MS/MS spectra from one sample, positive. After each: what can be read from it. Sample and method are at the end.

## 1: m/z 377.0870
183.0293:23 C8H7O5+
245.0443:33 C13H9O5+
270.0531:33 C15H10O5+•
273.0397:45 C14H9O6+
276.0267:30 C13H8O7+•
291.0508:41 C14H11O7+
301.0342:39 C15H9O7+
304.0222:37 C14H8O8+•
316.0222:156 C15H8O8+•
317.0289:34 C15H9O8+
318.0371:48 C15H10O8+•
319.0448:52 C15H11O8+
333.0245:29 C15H9O9+
346.0320:43
347.0399:219 C16H11O9+
361.0554:160 C17H13O9+
362.0635:164 C17H14O9+•
377.0873:999 C18H17O9+ (precursor)
Annotation: Likely formula C18H16O9 ([M+H]+, ion C18H17O9+). Likely class: Flavonoids. CE 27.5.
Chance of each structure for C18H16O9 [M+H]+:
  COc1cc(-c2oc3c(OC)c(O)cc(O)c3c(=O)c2OC)cc(O)c1O (in silico) (0.08)
  Hibiscetin 3,7,4'-trimethyl ether, COc1cc(O)c2c(=O)c(OC)c(-c3cc(O)c(OC)c(O)c3)oc2c1O (0.05)
  none of these (0.87)

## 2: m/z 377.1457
57.0344:80 C3H5O+
61.0293:28 C2H5O2+
69.0343:141 C4H5O+
71.0137:26 C3H3O2+
71.0500:37 C4H7O+
73.0293:26 C3H5O2+
75.0446:20 C3H7O2+
81.0343:36 C5H5O+
99.0447:53 C5H7O2+
137.0598:23
145.0764:26
172.0871:314 C10H10N3+
198.0660:65 C11H8N3O+
200.0822:42 C11H10N3O+
216.0771:177 C11H10N3O2+
243.0880:737 C12H11N4O2+
359.1359:41 C17H19N4O5+
377.1458:999 C17H21N4O6+ (precursor)
Annotation: Putatively Riboflavin (C17H20N4O6, [M+H]+): OCC(O)C(O)C(O)Cn1c2nc(=O)[nH]c(=O)c-2nc2cc(C)c(C)cc21. Belongs to Pteridines and derivatives. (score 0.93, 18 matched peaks). CE 27.5.

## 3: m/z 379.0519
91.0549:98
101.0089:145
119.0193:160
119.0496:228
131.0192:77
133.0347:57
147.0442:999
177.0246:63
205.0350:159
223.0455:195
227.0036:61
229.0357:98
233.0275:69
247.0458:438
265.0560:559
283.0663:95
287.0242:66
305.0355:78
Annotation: No annotation. CE 27.5.

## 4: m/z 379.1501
86.0971:137 C5H12N+
91.0549:135 C7H7+
96.0452:151 C5H6NO+
120.0447:162 C7H6NO+
122.0605:259 C7H8NO+
162.0915:356 C10H12NO+
172.0608:227 C7H10NO4+
180.1020:328 C10H14NO2+
206.0447:181 C10H8NO4+
208.0970:999 C11H14NO3+
267.1125:145 C16H15N2O2+
329.1137:169 C17H17N2O5+
343.1291:381 C18H19N2O5+
344.1125:205 C18H18NO6+
347.1240:165 C17H19N2O6+
351.0864:153
361.1399:353 C18H21N2O6+
379.1494:730 C18H23N2O7+ (precursor)
Annotation: Ion formula C18H23N2O7+; adduct and structure open. CE 27.5.

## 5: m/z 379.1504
91.0549:140 C7H7+
119.0495:165 C8H7O+
120.0449:140 C7H6NO+
122.0604:162 C7H8NO+
147.0443:450 C9H7O2+
162.0917:385 C10H12NO+
169.0262:206
172.0610:155 C7H10NO4+
180.1020:264 C10H14NO2+
208.0970:999 C11H14NO3+
233.0269:671
319.1072:157
329.1129:251 C17H17N2O5+
343.1290:340 C18H19N2O5+
344.1126:151 C18H18NO6+
347.1236:160 C17H19N2O6+
361.1395:268 C18H21N2O6+
379.1501:247 C18H23N2O7+ (precursor)
Annotation: Ion formula C18H23N2O7+; adduct and structure open. CE 27.5.

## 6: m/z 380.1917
60.0453:164
70.0661:103
79.0550:95 C6H7+
81.0706:84 C6H9+
85.0292:139 C4H5O2+
91.0549:87 C7H7+
95.0498:331 C6H7O+
98.9759:137
119.0497:83 C8H7O+
139.0391:94 C7H7O3+
139.0755:999 C8H11O2+
147.0442:170 C9H7O2+
165.0912:126 C10H13O2+
183.1017:999 C10H15O3+
201.1124:252 C10H17O4+
237.0073:234
255.0179:128
352.0885:91
Annotation: Likely formula C16H26O9 ([M+NH4]+, ion C16H30NO9+). CE 27.5.

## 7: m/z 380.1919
67.0551:42 C5H7+
69.0344:136 C4H5O+
81.0342:37
81.0706:136 C6H9+
85.0292:79 C4H5O2+
86.0971:56
93.0706:49 C7H9+
95.0499:105 C6H7O+
95.0862:43 C7H11+
109.0653:666 C7H9O+
113.0603:109 C6H9O2+
120.0809:52
123.0444:52 C7H7O2+
137.0964:68 C9H13O+
165.0913:93 C10H13O2+
183.1018:999 C10H15O3+
201.1126:239 C10H17O4+
263.0854:418
Annotation: Likely formula C16H26O9 ([M+NH4]+, ion C16H30NO9+). CE 27.5.

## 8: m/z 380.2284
67.0550:196 C5H7+
70.9849:112
81.0706:496 C6H9+
83.0859:136 C6H11+
85.0286:132 C4H5O2+
91.0547:163 C7H7+
95.0862:155 C7H11+
105.0703:256 C8H9+
107.0859:209 C8H11+
108.9229:110
121.1014:216 C9H13+
123.1170:999 C9H15+
147.1172:647 C11H15+
165.1277:767 C11H17O+
183.1382:806 C11H19O2+
201.1122:113 C10H17O4+
201.1485:451 C11H21O3+
293.7493:110
Annotation: Likely formula C17H30O8 ([M+NH4]+, ion C17H34NO8+). Likely class: Fatty Acyls. CE 27.5.
Chance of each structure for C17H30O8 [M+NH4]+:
  CC(CCCCCC1CCC(=O)O1)OC1OC(CO)C(O)C(O)C1O (in silico) (0.06)
  CCC(CCCC1CC1CC(=O)O)OC1OC(CO)C(O)C(O)C1O (0.04)
  none of these (0.90)

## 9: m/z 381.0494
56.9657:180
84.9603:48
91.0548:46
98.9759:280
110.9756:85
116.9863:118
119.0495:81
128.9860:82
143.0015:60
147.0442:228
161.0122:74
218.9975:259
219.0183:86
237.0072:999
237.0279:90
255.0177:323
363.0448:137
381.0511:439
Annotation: Unassigned. CE 27.5.

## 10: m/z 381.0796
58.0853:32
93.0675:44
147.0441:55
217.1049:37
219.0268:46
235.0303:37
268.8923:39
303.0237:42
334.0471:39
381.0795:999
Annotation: No confident match or formula. CE 27.5.

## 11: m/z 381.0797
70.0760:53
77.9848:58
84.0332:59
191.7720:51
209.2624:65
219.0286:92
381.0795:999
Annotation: Unassigned. CE 27.5.

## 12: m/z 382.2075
55.0188:36
55.0551:87 C4H7+
69.0342:66 C4H5O+
69.0707:131 C5H9+
79.0548:43 C6H7+
81.0705:87 C6H9+
85.0291:61 C4H5O2+
91.0548:58 C7H7+
93.0705:182 C7H9+
110.0717:37
113.0601:335 C6H9O2+
121.1013:118 C9H13+
125.0599:167 C7H9O2+
131.0858:41 C10H11+
139.1119:213 C9H15O+
149.0961:60 C10H13O+
167.1068:376 C10H15O2+
185.1174:999 C10H17O3+
Annotation: Ion formula C16H32NO9+; adduct and structure open. CE 27.5.

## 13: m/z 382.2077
71.0498:188 C4H7O+
81.0707:329 C6H9+
85.0291:307 C4H5O2+
93.0705:220 C7H9+
97.0653:169 C6H9O+
98.9757:171
107.0861:454 C8H11+
109.1019:201 C8H13+
110.0717:420
121.1017:298 C9H13+
125.0961:168 C8H13O+
137.0962:179 C9H13O+
139.1119:294 C9H15O+
147.0444:247 C9H7O2+
149.0961:289 C10H13O+
167.1070:999 C10H15O2+
185.1176:671 C10H17O3+
203.1280:955 C10H19O4+
Annotation: Likely formula C16H28O9 ([M+NH4]+, ion C16H32NO9+). CE 27.5.

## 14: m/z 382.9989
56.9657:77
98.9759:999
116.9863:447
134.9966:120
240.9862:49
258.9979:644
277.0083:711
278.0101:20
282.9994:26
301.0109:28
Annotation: No annotation. CE 27.5.

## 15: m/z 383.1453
85.0292:388 C4H5O2+
130.0655:821 C9H8N+
132.0446:189 C8H6NO+
144.0809:233 C10H10N+
145.0762:218 C9H9N2+
147.0440:289 C9H7O2+
157.0763:686 C10H9N2+
158.0603:524 C10H8NO+
175.0870:594 C10H11N2O+
185.0709:178 C11H9N2O+
200.0708:191 C12H10NO2+
203.0819:999 C11H11N2O2+
217.0973:357 C12H13N2O2+
221.0923:467 C11H13N2O3+
245.0927:209 C13H13N2O3+
263.1031:398 C13H15N2O4+
365.1353:288 C17H21N2O7+
383.1404:225
Annotation: Likely formula C17H22N2O8 ([M+H]+, ion C17H23N2O8+). CE 27.5.

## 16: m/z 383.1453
85.0291:449 C4H5O2+
130.0653:915 C9H8N+
132.0447:310 C8H6NO+
144.0808:378 C10H10N+
145.0762:276 C9H9N2+
146.0602:340 C9H8NO+
157.0765:362 C10H9N2+
158.0603:766 C10H8NO+
175.0868:895 C10H11N2O+
185.0711:318 C11H9N2O+
203.0818:301 C11H11N2O2+
221.0920:868 C11H13N2O3+
231.0761:243 C12H11N2O3+
299.1031:576 C16H15N2O4+
323.1030:241
347.1242:999 C17H19N2O6+
365.1356:571 C17H21N2O7+
383.1483:241 C17H23N2O8+ (precursor)
Annotation: Likely formula C17H22N2O8 ([M+H]+, ion C17H23N2O8+). CE 27.5.

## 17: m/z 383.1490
68.9979:68 C3HO2+
69.0707:306 C5H9+
79.0185:36
83.0135:351 C4H3O2+
105.0700:37
121.0651:160 C8H9O+
133.0650:299 C9H9O+
135.0806:194 C9H11O+
153.0184:53 C7H5O4+
161.0599:999 C10H9O2+
169.0134:38
181.0132:845 C8H5O5+
199.0238:869 C8H7O6+
207.0290:188 C10H7O5+
249.0759:124 C13H13O5+
267.0867:78 C13H15O6+
275.0912:46 C15H15O5+
315.0862:461 C17H15O6+
Annotation: Ion formula probably C22H23O6+. CE 27.5.

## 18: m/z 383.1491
67.0187:70 C4H3O+
67.0551:141 C5H7+
69.0707:151 C5H9+
109.1016:94 C8H13+
145.0648:75 C10H9O+
153.0184:999 C7H5O4+
157.0649:249 C11H9O+
171.0292:271 C7H7O5+
173.0599:96 C11H9O2+
175.0756:88 C11H11O2+
179.0340:221 C9H7O4+
201.0549:73 C12H9O3+
241.0860:73 C15H13O3+
291.0654:194
309.0759:402 C18H13O5+
327.0864:135 C18H15O6+
365.1388:152 C22H21O5+
383.1503:227 C22H23O6+ (precursor)
Annotation: Ion formula C22H23O6+; adduct and structure open. Likely class: Flavonoids. CE 27.5.

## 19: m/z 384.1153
57.0343:25
136.0620:207 C5H6N5+ protonated adenine
147.0444:50
148.0618:65 C6H6N5+
162.0777:380 C7H8N5+
188.0567:117 C8H6N5O+
192.0518:168 C7H6N5O2+
206.0675:75 C8H8N5O2+
234.0620:120
252.0730:999 C9H10N5O4+
384.1151:256 C14H18N5O8+ (precursor)
Annotation: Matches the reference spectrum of S-N6-succinyladenosine. Formula C14H17N5O8, ion [M+H]+, structure O=C(O)CC(Nc1ncnc2c1ncn2C1OC(CO)C(O)C1O)C(=O)O. Compound class: Nucleosides, nucleotides, and analogues > Purine nucleosides. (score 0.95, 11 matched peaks). CE 27.5.

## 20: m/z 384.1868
53.0395:65 C4H5+
55.0187:66 C3H3O+
57.0344:69 C3H5O+
61.0292:61 C2H5O2+
69.0344:325 C4H5O+
73.0292:69 C3H5O2+
81.0343:241 C5H5O+
85.0291:999 C4H5O2+
87.0084:441 C3H3O3+
97.0290:337 C5H5O2+
99.0447:127 C5H7O2+
105.0188:671 C3H5O4+
109.0290:285 C6H5O2+
119.1070:62 C6H15O2+
127.0393:783 C6H7O3+
145.0498:326 C6H9O4+
159.0291:109 C6H7O5+
231.0496:194
Annotation: Likely formula C15H26O10 ([M+NH4]+, ion C15H30NO10+). Likely class: Organooxygen compounds. CE 27.5.
Chance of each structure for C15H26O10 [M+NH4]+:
  CCCCOCCOC1OC(COC(=O)CC(=O)O)C(O)C(O)C1O (in silico) (0.19)
  none of these (0.81)

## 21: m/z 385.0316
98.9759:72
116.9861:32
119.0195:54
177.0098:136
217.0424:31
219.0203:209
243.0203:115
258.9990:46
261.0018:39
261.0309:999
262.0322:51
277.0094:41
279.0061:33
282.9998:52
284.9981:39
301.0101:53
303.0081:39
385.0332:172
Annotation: No confident match or formula. CE 27.5.

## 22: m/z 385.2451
60.0566:62
67.0551:42 C5H7+
70.0660:533 C4H8N+
81.0707:117 C6H9+
95.0610:43 C5H7N2+
105.0704:54 C8H9+
112.0874:154 C5H10N3+
115.0870:66 C5H11N2O+
116.0710:103 C5H10NO2+
121.1015:44 C9H13+
137.0600:64 C8H9O2+
147.1171:66 C11H15+
158.0929:124 C6H12N3O2+
167.0706:41 C9H11O3+
175.1196:89 C6H15N4O2+
304.2021:98 C17H26N3O2+
332.1975:46 C18H26N3O3+
385.2449:999 C18H33N4O5+ (precursor)
Annotation: Likely formula C18H32N4O5 ([M+H]+, ion C18H33N4O5+). Likely class: Carboxylic acids and derivatives. CE 27.5.

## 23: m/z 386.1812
69.0344:59 C4H5O+
81.0341:28
85.0292:142 C4H5O2+
91.0547:38
97.0292:52 C5H5O2+
103.0549:41 C8H7+
105.0704:159 C8H9+
117.0337:47 C8H5O+
118.0655:73 C8H8N+
120.0813:130 C8H10N+
145.0287:69 C9H5O2+
160.1123:579 C11H14N+
177.0548:109 C10H9O3+
178.1228:532 C11H16NO+
194.0587:39
206.1176:109 C12H16NO2+
224.1283:999 C12H18NO3+
386.1825:29 C18H28NO8+ (precursor)
Annotation: Likely formula C18H27NO8 ([M+H]+, ion C18H28NO8+). Likely class: Carboxylic acids and derivatives. CE 27.5.
Chance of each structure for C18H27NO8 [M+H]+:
  CC(CNC(Cc1ccccc1)C(=O)O)OC1OC(CO)C(O)C(O)C1O (in silico) (0.21)
  none of these (0.79)

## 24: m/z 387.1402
56.9656:32
70.0658:45 C4H8N+
74.0245:157 C2H4NO2+
81.0341:36
85.0291:78 C4H5O2+
88.0399:37
98.9759:34
110.0606:999 C6H8NO+
124.0394:42 C6H6NO2+
134.0604:65 C8H8NO+
161.0713:57 C9H9N2O+
163.0392:34
179.0819:120 C9H11N2O2+
182.9968:51
201.0074:62
207.0769:128 C10H11N2O3+
225.0874:474 C10H13N2O4+
225.1208:70
Annotation: Likely formula C16H22N2O9 ([M+H]+, ion C16H23N2O9+). CE 27.5.
Chance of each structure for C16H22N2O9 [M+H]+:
  3-Hydroxykynurenine glucoside, Nc1c(OC2OC(CO)C(O)C(O)C2O)cccc1C(=O)CC(N)C(=O)O (0.15)
  none of these (0.85)

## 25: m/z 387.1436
67.0551:22
83.0499:72 C5H7O+
111.0444:60 C6H7O2+
167.0340:82 C8H7O4+
180.0053:245
195.0289:999 C9H7O5+
198.0161:576 C8H6O6+•
213.0394:999 C9H9O6+
221.0445:37
251.0911:57 C13H15O5+
331.0813:756 C17H15O7+
332.0845:22
Annotation: Likely formula C21H22O7 ([M+H]+, ion C21H23O7+). CE 27.5.

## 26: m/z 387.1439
83.0499:89
107.0496:177 C7H7O+
111.0444:64 C6H7O2+
121.0286:31 C7H5O2+
154.0261:86
167.0342:121 C8H7O4+
169.0498:345 C8H9O4+
180.0055:236
195.0291:999 C9H7O5+
198.0162:460
209.0449:71 C10H9O5+
213.0395:788 C9H9O6+
225.0386:104
242.0574:36
251.0919:110 C13H15O5+
270.0524:42
285.0754:90 C16H13O5+
331.0815:471 C17H15O7+
Annotation: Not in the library, but it fragments like 3,5,7-trihydroxy-2-(4-hydroxyphenyl)-8-(3-methylbut-2-enyl)-2,3-dihydrochromen-4-one (CC(C)=CCc1c(O)cc(O)c2c1OC(c1ccc(O)cc1)C(O)C2=O) offset by +30.0106 = +CH2O. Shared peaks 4, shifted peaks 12. Ion C21H23O7+, neutral C21H22O7. The formula is firmer than the structure. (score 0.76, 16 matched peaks). CE 27.5.

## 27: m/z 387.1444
79.0551:22
94.0420:33
103.0548:45 C8H7+
115.0546:27
122.0367:85
131.0495:38
137.0600:999 C8H9O2+
143.0494:34
145.0650:29
151.0393:133 C8H7O3+
163.0756:40 C10H11O2+
167.0707:123 C9H11O3+
173.0604:30
181.0499:184 C9H9O4+
191.0705:128 C11H11O3+
203.0704:25
357.1336:126 C20H21O6+
387.1444:269 C21H23O7+ (precursor)
Annotation: Ion formula C21H23O7+; adduct and structure open. CE 27.5.

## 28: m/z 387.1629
55.0550:10 C4H7+
69.0343:16 C4H5O+
72.0814:7
81.0706:7 C6H9+
85.0290:29 C4H5O2+
97.0289:8 C5H5O2+
107.0861:7 C8H11+
119.0858:7 C9H11+
127.0392:7 C6H7O3+
145.0497:8 C6H9O4+
151.0757:11 C9H11O2+
163.1119:18 C11H15O+
167.0705:56 C9H11O3+
189.1278:7 C13H17O+
207.1386:19 C13H19O2+
225.1098:89 C10H18NaO4+
225.1478:10
387.1629:999 C16H28NaO9+ (precursor)
Annotation: Likely formula C16H28O9 ([M+Na]+, ion C16H28NaO9+). CE 27.5.

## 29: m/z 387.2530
67.0551:703 C5H7+
79.0550:485 C6H7+
81.0706:672 C6H9+
91.0548:285 C7H7+
93.0706:532 C7H9+
95.0862:594 C7H11+
105.0704:230 C8H9+
107.0860:344 C8H11+
109.1017:315 C8H13+
119.0860:239 C9H11+
121.1016:290 C9H13+
131.0857:250 C10H11+
151.0392:999 C8H7O3+
161.1328:222 C12H17+
187.1482:252 C14H19+
193.0860:224 C11H13O3+
343.2271:688 C22H31O3+
387.2539:258 C24H35O4+ (precursor)
Annotation: Ion formula C24H35O4+; adduct and structure open. CE 27.5.

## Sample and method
Species named by the depositors: Rhynchosia volubilis
MS platform: Q Exactive
Project: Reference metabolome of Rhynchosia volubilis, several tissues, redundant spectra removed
